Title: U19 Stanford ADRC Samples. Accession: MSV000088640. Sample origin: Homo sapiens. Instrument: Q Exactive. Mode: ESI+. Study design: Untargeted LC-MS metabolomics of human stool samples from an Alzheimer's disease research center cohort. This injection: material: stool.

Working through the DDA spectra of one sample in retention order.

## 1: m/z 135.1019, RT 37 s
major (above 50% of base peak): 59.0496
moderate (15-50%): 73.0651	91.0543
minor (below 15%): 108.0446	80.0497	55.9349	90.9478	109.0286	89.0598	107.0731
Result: Ion C6H15O3+, likely [M+H]+ of C6H14O3; structure open. Likely class: Organooxygen compounds.
Possible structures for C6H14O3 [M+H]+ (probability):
- 0.30 Diglyme, COCCOCCOC
- 0.04 poly(propylene glycol) macromolecule, CC(O)COC(C)CO
- 0.66 other
Peaks:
- 89.0598 C4H9O2+
- 73.0651 C4H9O+
- 59.0496 C3H7O+

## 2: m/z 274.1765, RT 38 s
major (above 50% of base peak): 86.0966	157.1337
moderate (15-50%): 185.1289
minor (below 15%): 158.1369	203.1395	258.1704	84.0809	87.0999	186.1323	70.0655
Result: Ion C12H24N3O4+, likely [M+H]+ of C12H23N3O4; structure open.
Possible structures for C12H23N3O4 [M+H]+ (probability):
- 0.15 Ile-Ala-Ala, CCC(C)C(N)C(=O)NC(C)C(=O)NC(C)C(=O)O
- 0.11 Leu-Ala-Ala, CC(C)CC(N)C(=O)NC(C)C(=O)NC(C)C(=O)O
- 0.74 other
Peaks:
- 203.1395 C9H19N2O3+
- 185.1289 C9H17N2O2+
- 157.1337 C8H17N2O+
- 86.0966 C5H12N+
- 84.0809 C5H10N+

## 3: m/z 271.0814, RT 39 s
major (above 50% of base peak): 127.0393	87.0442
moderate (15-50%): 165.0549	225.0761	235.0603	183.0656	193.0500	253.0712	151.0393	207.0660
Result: Ion formula C12H15O7+; adduct and structure open.
Peaks:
- 253.0712 C12H13O6+
- 235.0603 C12H11O5+
- 225.0761 C11H13O5+
- 207.0660 C11H11O4+
- 193.0500 C10H9O4+
- 183.0656 C9H11O4+
- 165.0549 C9H9O3+
- 151.0393 C8H7O3+
- 127.0393 C6H7O3+
- 87.0442 C4H7O2+

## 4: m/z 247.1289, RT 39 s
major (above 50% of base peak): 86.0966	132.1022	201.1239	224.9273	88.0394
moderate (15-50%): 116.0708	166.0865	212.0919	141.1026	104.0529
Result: [M+H]+ of C10H18N2O5. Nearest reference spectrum aspartylleucine, CC(C)CC(NC(=O)C(N)CC(=O)O)C(=O)O; the fit is partial, so an isomer is as likely. Compound class: Carboxylic acids and derivatives.
Peaks:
- 212.0919 C10H14NO4+
- 201.1239 C9H17N2O3+
- 166.0865 C9H12NO2+
- 141.1026 C7H13N2O+
- 132.1022 C6H14NO2+
- 116.0708 C5H10NO2+
- 88.0394 C3H6NO2+
- 86.0966 C5H12N+

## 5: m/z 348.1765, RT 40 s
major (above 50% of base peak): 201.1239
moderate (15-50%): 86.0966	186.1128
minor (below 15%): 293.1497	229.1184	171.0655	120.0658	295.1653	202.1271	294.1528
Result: Ion C14H26N3O7+, likely [M+H]+ of C14H25N3O7; structure open. Likely class: Polypeptides.
Peaks:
- 229.1184 C10H17N2O4+
- 201.1239 C9H17N2O3+
- 186.1128 C9H16NO3+
- 171.0655 C8H11O4+
- 120.0658 C4H10NO3+
- 86.0966 C5H12N+

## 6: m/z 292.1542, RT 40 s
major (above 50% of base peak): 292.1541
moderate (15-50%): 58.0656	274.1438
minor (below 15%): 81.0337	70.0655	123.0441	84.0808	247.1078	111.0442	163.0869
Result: Ion formula probably C16H22NO4+.
Peaks:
- 292.1541 precursor
- 274.1438 C16H20NO3+
- 123.0441 C7H7O2+
- 111.0442 C6H7O2+
- 84.0808 C5H10N+
- 81.0337 C5H5O+
- 70.0655 C4H8N+
- 58.0656 C3H8N+

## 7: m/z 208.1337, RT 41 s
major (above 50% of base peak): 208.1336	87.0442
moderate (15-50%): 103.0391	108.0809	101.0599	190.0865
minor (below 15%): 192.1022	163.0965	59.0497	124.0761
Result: Ion formula C12H18NO2+; adduct and structure open.
Peaks:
- 208.1336 precursor
- 192.1022 C11H14NO2+
- 124.0761 C7H10NO+
- 108.0809 C7H10N+
- 101.0599 C5H9O2+
- 87.0442 C4H7O2+
- 59.0497 C3H7O+

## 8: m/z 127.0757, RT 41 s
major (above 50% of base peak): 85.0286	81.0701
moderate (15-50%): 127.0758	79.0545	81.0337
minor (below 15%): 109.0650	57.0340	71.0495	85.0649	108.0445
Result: Ion formula C7H11O2+; adduct and structure open.
Peaks:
- 127.0758 precursor
- 109.0650 C7H9O+
- 85.0649 C5H9O+
- 85.0286 C4H5O2+
- 81.0701 C6H9+
- 81.0337 C5H5O+
- 79.0545 C6H7+
- 71.0495 C4H7O+
- 57.0340 C3H5O+

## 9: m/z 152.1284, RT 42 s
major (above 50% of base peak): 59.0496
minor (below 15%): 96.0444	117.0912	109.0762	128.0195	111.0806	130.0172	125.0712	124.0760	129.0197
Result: Ion C6H18NO3+, likely [M+NH4]+ of C6H14O3; structure open. Likely class: Organooxygen compounds.
Possible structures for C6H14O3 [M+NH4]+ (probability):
- 0.11 poly(propylene glycol) macromolecule, CC(O)COC(C)CO
- 0.07 1,1'-oxydi-2-propanol, CC(O)COCC(C)O
- 0.82 other
Peaks:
- 117.0912 C6H13O2+
- 59.0496 C3H7O+

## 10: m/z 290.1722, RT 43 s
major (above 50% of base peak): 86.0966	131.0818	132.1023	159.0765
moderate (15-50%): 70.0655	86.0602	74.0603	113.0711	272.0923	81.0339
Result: Ion C12H24N3O5+, likely [M+H]+ of C12H23N3O5; structure open. Likely class: Carboxylic acids and derivatives.
Possible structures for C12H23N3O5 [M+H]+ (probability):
- 0.14 Gly-Thr-Leu, CC(C)CC(NC(=O)C(NC(=O)CN)C(C)O)C(=O)O
- 0.03 Gly-Thr-Ile, CCC(C)C(NC(=O)C(NC(=O)CN)C(C)O)C(=O)O
- 0.83 other
Peaks:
- 159.0765 C6H11N2O3+
- 132.1023 C6H14NO2+
- 131.0818 C5H11N2O2+
- 113.0711 C5H9N2O+
- 86.0966 C5H12N+
- 86.0602 C4H8NO+
- 81.0339 C5H5O+
- 74.0603 C3H8NO+
- 70.0655 C4H8N+

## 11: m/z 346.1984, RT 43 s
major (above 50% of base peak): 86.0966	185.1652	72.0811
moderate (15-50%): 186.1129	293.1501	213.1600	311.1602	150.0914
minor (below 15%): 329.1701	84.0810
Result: Ion C15H28N3O6+, likely [M+H]+ of C15H27N3O6; structure open. Likely class: Polypeptides.
Possible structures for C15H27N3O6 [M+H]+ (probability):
- 0.07 Val-Leu-Asp, CC(C)CC(NC(=O)C(N)C(C)C)C(=O)NC(CC(=O)O)C(=O)O
- 0.04 Val-Ile-Asp, CCC(C)C(NC(=O)C(N)C(C)C)C(=O)NC(CC(=O)O)C(=O)O
- 0.89 other
Peaks:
- 329.1701 C15H25N2O6+
- 311.1602 C15H23N2O5+
- 293.1501 C15H21N2O4+
- 213.1600 C11H21N2O2+
- 186.1129 C9H16NO3+
- 185.1652 C10H21N2O+
- 150.0914 C9H12NO+
- 86.0966 C5H12N+
- 84.0810 C5H10N+
- 72.0811 C4H10N+

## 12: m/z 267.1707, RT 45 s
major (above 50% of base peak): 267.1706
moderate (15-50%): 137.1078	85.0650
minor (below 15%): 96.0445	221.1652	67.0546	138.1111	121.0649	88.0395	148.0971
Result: Ion formula C14H23N2O3+; adduct and structure open.
Peaks:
- 267.1706 precursor
- 221.1652 C13H21N2O+
- 148.0971 C6H14NO3+
- 137.1078 C8H13N2+
- 121.0649 C8H9O+
- 96.0445 C5H6NO+
- 88.0395 C3H6NO2+
- 85.0650 C5H9O+
- 67.0546 C5H7+

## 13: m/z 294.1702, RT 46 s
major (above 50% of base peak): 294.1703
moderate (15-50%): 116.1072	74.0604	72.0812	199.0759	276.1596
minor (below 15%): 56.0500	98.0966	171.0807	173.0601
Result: Ion formula C16H24NO4+; adduct and structure open.
Peaks:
- 294.1703 precursor
- 276.1596 C16H22NO3+
- 199.0759 C13H11O2+
- 116.1072 C6H14NO+
- 98.0966 C6H12N+
- 74.0604 C3H8NO+
- 72.0812 C4H10N+
- 56.0500 C3H6N+

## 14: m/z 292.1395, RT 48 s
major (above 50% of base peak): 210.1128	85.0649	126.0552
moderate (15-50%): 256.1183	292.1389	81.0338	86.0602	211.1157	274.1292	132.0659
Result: Ion C12H22NO7+, likely [M+H]+ of C12H21NO7; structure open.
Peaks:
- 292.1389 precursor
- 274.1292 C12H20NO6+
- 256.1183 C12H18NO5+
- 210.1128 C11H16NO3+
- 132.0659 C5H10NO3+
- 126.0552 C6H8NO2+
- 86.0602 C4H8NO+
- 85.0649 C5H9O+
- 81.0338 C5H5O+

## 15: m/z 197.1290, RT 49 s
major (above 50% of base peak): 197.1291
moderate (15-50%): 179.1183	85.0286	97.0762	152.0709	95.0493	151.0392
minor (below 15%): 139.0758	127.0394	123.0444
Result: Formula only (level 4): ion C10H17N2O2+; adduct uncertain.
Peaks:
- 197.1291 precursor
- 179.1183 C10H15N2O+
- 152.0709 C8H10NO2+
- 139.0758 C8H11O2+
- 123.0444 C7H7O2+
- 97.0762 C5H9N2+
- 95.0493 C6H7O+
- 85.0286 C4H5O2+

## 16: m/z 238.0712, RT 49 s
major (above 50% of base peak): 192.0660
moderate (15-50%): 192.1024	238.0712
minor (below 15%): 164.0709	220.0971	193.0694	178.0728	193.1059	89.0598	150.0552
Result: Ion C11H12NO5+, likely [M+H]+ of C11H11NO5; structure open.
Peaks:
- 238.0712 precursor
- 192.0660 C10H10NO3+
- 164.0709 C9H10NO2+

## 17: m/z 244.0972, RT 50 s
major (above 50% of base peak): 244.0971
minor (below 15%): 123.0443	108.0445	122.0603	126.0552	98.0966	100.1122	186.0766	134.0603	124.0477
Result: Ion C14H14NO3+, likely [M+H]+ of C14H13NO3; structure open.
Peaks:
- 244.0971 precursor
- 134.0603 C8H8NO+
- 126.0552 C6H8NO2+
- 123.0443 C7H7O2+
- 122.0603 C7H8NO+
- 108.0445 C6H6NO+

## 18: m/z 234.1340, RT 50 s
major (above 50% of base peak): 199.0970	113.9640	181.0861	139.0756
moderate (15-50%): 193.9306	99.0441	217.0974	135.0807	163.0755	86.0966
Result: Ion formula C10H20NO5+; adduct and structure open.
Peaks:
- 199.0970 C10H15O4+
- 181.0861 C10H13O3+
- 163.0755 C10H11O2+
- 139.0756 C8H11O2+
- 135.0807 C9H11O+
- 99.0441 C5H7O2+

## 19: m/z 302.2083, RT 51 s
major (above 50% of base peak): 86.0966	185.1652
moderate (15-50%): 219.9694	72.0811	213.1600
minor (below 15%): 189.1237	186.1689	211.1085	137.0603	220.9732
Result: Ion C14H28N3O4+, likely [M+H]+ of C14H27N3O4; structure open.
Possible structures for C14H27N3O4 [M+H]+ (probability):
- 0.23 Ile-Val-Ala, CCC(C)C(N)C(=O)NC(C(=O)NC(C)C(=O)O)C(C)C
- 0.04 Val-Ile-Ala, CCC(C)C(NC(=O)C(N)C(C)C)C(=O)NC(C)C(=O)O
- 0.03 Leu-Val-Ala, CC(C)CC(N)C(=O)NC(C(=O)NC(C)C(=O)O)C(C)C
- 0.70 other
Peaks:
- 213.1600 C11H21N2O2+
- 189.1237 C8H17N2O3+
- 185.1652 C10H21N2O+
- 137.0603 C8H9O2+
- 86.0966 C5H12N+
- 72.0811 C4H10N+

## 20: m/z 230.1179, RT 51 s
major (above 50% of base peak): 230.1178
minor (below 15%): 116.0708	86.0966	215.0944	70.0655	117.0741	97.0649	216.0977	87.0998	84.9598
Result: Ion C14H16NO2+, likely [M+H]+ of C14H15NO2; structure open.
Possible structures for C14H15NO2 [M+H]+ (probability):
- 0.11 5-methoxy-2,3,4,10-tetrahydro-1H-acridin-9-one, COc1cccc2c(=O)c3c([nH]c12)CCCC3
- 0.06 6-methoxy-2,4-dimethyl-2,3-dihydrofuro[3,2-c]quinoline, COc1cccc2c3c(c(C)nc12)CC(C)O3
- 0.83 other
Peaks:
- 230.1178 precursor
- 215.0944 C13H13NO2+•
- 116.0708 C5H10NO2+
- 97.0649 C6H9O+
- 70.0655 C4H8N+

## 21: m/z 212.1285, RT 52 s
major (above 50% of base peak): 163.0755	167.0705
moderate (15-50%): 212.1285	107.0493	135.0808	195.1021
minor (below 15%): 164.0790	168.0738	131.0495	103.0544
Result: Ion formula C11H18NO3+; adduct and structure open.
Peaks:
- 212.1285 precursor
- 195.1021 C11H15O3+
- 167.0705 C9H11O3+
- 163.0755 C10H11O2+
- 135.0808 C9H11O+
- 107.0493 C7H7O+

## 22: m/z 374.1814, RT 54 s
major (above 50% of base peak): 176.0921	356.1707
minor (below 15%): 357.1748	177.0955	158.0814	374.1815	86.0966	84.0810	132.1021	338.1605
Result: Ion formula probably C17H28NO8+.
Peaks:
- 374.1815 precursor
- 356.1707 C17H26NO7+
- 338.1605 C17H24NO6+
- 176.0921 C7H14NO4+
- 158.0814 C7H12NO3+
- 132.1021 C6H14NO2+
- 86.0966 C5H12N+
- 84.0810 C5H10N+

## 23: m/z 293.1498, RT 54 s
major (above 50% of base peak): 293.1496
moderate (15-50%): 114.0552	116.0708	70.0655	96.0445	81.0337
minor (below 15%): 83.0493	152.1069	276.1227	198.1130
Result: C15H21N2O4+ fits the precursor and fragments; [M+H]+ of C15H20N2O4. Structure not assigned.
Peaks:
- 293.1496 precursor
- 276.1227 C15H18NO4+
- 198.1130 C10H16NO3+
- 152.1069 C9H14NO+
- 116.0708 C5H10NO2+
- 114.0552 C5H8NO2+
- 96.0445 C5H6NO+
- 83.0493 C5H7O+
- 81.0337 C5H5O+
- 70.0655 C4H8N+

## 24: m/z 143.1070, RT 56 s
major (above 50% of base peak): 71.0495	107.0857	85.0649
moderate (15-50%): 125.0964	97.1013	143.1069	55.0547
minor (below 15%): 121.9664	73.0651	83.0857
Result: Ion formula C8H15O2+; adduct and structure open.
Peaks:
- 143.1069 precursor
- 125.0964 C8H13O+
- 107.0857 C8H11+
- 97.1013 C7H13+
- 85.0649 C5H9O+
- 83.0857 C6H11+
- 73.0651 C4H9O+
- 71.0495 C4H7O+
- 55.0547 C4H7+

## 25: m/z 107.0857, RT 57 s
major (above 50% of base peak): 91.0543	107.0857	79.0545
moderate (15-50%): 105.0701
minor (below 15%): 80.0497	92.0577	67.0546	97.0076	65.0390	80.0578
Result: Ion formula C8H11+; adduct and structure open.
Possible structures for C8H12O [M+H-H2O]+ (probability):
- 0.07 2,5-dimethylcyclohexa-2,4-dien-1-ol, CC1=CC=C(C)C(O)C1
- 0.06 1,5-dimethylcyclohexa-2,4-dien-1-ol, CC1=CC=CC(C)(O)C1
- 0.05 1,4-dimethylcyclohexa-2,4-dien-1-ol, CC1=CCC(C)(O)C=C1
- 0.82 other
Peaks:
- 107.0857 precursor
- 91.0543 C7H7+
- 79.0545 C6H7+
- 67.0546 C5H7+
- 65.0390 C5H5+

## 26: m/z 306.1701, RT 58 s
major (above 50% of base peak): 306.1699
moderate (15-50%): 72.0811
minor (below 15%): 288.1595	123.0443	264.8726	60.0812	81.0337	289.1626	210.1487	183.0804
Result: Ion formula probably C17H24NO4+.
Peaks:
- 306.1699 precursor
- 288.1595 C17H22NO3+
- 210.1487 C12H20NO2+
- 123.0443 C7H7O2+
- 81.0337 C5H5O+
- 72.0811 C4H10N+
- 60.0812 C3H10N+

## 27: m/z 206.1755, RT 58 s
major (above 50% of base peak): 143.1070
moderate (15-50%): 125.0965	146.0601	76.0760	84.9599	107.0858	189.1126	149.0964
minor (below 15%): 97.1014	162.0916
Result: Ion formula C10H24NO3+; adduct and structure open.
Peaks:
- 143.1070 C8H15O2+
- 125.0965 C8H13O+
- 107.0858 C8H11+
- 97.1014 C7H13+

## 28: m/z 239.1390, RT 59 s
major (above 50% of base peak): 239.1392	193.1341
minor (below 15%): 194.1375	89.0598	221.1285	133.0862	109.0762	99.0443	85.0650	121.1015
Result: Ion formula C12H19N2O3+; adduct and structure open.
Peaks:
- 239.1392 precursor
- 193.1341 C11H17N2O+

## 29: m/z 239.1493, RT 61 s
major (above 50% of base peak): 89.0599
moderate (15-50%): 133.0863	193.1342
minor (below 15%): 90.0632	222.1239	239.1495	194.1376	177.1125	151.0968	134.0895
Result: Ion formula C10H23O6+; adduct and structure open. Likely class: Organooxygen compounds. Possibly formed in the source.
Peaks:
- 239.1495 precursor
- 133.0863 C6H13O3+
- 89.0599 C4H9O2+

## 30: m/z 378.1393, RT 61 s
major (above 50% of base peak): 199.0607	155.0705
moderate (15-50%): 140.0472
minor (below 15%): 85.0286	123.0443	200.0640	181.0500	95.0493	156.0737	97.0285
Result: [M+NH4]+ of C15H20O10: Glucosyringic acid, COc1cc(C(=O)O)cc(OC)c1OC1OC(CO)C(O)C(O)C1O, or an isomer much like it. Likely class: Tannins.
Possible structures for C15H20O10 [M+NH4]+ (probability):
- 0.40 Glucosyringic acid, COc1cc(C(=O)O)cc(OC)c1OC1OC(CO)C(O)C(O)C1O
- 0.12 Benzoic acid + 1O, 2MeO, O-Hex, COc1cc(C(=O)OC2OC(CO)C(O)C(O)C2O)cc(OC)c1O
- 0.48 other
Peaks:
- 199.0607 C9H11O5+
- 181.0500 C9H9O4+
- 155.0705 C8H11O3+
- 140.0472 C7H8O3+•
- 123.0443 C7H7O2+
- 97.0285 C5H5O2+
- 95.0493 C6H7O+
- 85.0286 C4H5O2+

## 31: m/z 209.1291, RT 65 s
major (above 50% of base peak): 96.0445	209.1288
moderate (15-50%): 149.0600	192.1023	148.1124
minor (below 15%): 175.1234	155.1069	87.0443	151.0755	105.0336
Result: Ion formula probably C11H17N2O2+.
Peaks:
- 209.1288 precursor
- 192.1023 C11H14NO2+
- 155.1069 C9H15O2+
- 151.0755 C9H11O2+
- 149.0600 C9H9O2+
- 148.1124 C10H14N+
- 105.0336 C7H5O+
- 96.0445 C5H6NO+
- 87.0443 C4H7O2+

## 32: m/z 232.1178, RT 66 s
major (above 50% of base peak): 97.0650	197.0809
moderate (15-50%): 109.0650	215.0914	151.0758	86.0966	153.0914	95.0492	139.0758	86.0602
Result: Ion formula C10H18NO5+; adduct and structure open.
Peaks:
- 215.0914 C10H15O5+
- 197.0809 C10H13O4+
- 153.0914 C9H13O2+
- 151.0758 C9H11O2+
- 139.0758 C8H11O2+
- 109.0650 C7H9O+
- 97.0650 C6H9O+
- 95.0492 C6H7O+

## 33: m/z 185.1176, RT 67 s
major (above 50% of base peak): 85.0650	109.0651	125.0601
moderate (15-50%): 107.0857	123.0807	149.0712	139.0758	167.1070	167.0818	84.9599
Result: Ion C10H17O3+, likely [M+H]+ of C10H16O3; structure open.
Peaks:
- 167.1070 C10H15O2+
- 139.0758 C8H11O2+
- 125.0601 C7H9O2+
- 123.0807 C8H11O+
- 109.0651 C7H9O+
- 107.0857 C8H11+
- 85.0650 C5H9O+

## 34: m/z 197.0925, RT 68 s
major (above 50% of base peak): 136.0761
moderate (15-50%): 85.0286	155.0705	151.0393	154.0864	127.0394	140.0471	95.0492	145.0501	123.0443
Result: C9H13N2O3+ fits the precursor and fragments; [M+H]+ of C9H12N2O3. Structure not assigned.
Peaks:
- 155.0705 C8H11O3+
- 154.0864 C8H12NO2+
- 151.0393 C8H7O3+
- 140.0471 C7H8O3+•
- 136.0761 C8H10NO+
- 127.0394 C6H7O3+
- 123.0443 C7H7O2+
- 95.0492 C6H7O+
- 85.0286 C4H5O2+

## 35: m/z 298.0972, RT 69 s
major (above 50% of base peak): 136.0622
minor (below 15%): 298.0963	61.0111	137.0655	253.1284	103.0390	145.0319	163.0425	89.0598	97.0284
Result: [M+H]+ of 5'-methylthioadenosine (C11H15N5O3S); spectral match. C(SC)C1OC(n2cnc3c(N)ncnc32)C(O)C1O Regioisomers cannot be ruled out by MS2. Class: Nucleosides, nucleotides, and analogues > 5-deoxyribonucleosides.
Peaks:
- 298.0963 precursor
- 163.0425 C6H11O3S+
- 145.0319 C6H9O2S+
- 136.0622 C5H6N5+ protonated adenine
- 97.0284 C5H5O2+
- 61.0111 C2H5S+

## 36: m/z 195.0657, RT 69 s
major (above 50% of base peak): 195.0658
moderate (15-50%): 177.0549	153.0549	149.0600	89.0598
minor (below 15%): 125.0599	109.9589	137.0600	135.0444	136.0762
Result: Best formula C10H10O4 as [M+H]+; not identified further.
Peaks:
- 195.0658 precursor
- 177.0549 C10H9O3+
- 153.0549 C8H9O3+
- 149.0600 C9H9O2+
- 137.0600 C8H9O2+
- 135.0444 C8H7O2+
- 125.0599 C7H9O2+

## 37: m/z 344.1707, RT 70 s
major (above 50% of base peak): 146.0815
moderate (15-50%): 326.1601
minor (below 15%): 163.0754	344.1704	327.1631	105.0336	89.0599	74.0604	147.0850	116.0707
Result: Ion formula probably C16H26NO7+.
Peaks:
- 344.1704 precursor
- 326.1601 C16H24NO6+
- 163.0754 C10H11O2+
- 146.0815 C6H12NO3+
- 116.0707 C5H10NO2+
- 105.0336 C7H5O+
- 89.0599 C4H9O2+
- 74.0604 C3H8NO+

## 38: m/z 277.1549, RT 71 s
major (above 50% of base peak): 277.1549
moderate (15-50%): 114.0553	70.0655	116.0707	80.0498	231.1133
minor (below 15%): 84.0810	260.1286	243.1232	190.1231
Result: Ion C15H21N2O3+, likely [M+H]+ of C15H20N2O3; structure open.
Peaks:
- 277.1549 precursor
- 260.1286 C15H18NO3+
- 231.1133 C13H15N2O2+
- 190.1231 C12H16NO+
- 116.0707 C5H10NO2+
- 114.0553 C5H8NO2+
- 84.0810 C5H10N+
- 80.0498 C5H6N+
- 70.0655 C4H8N+
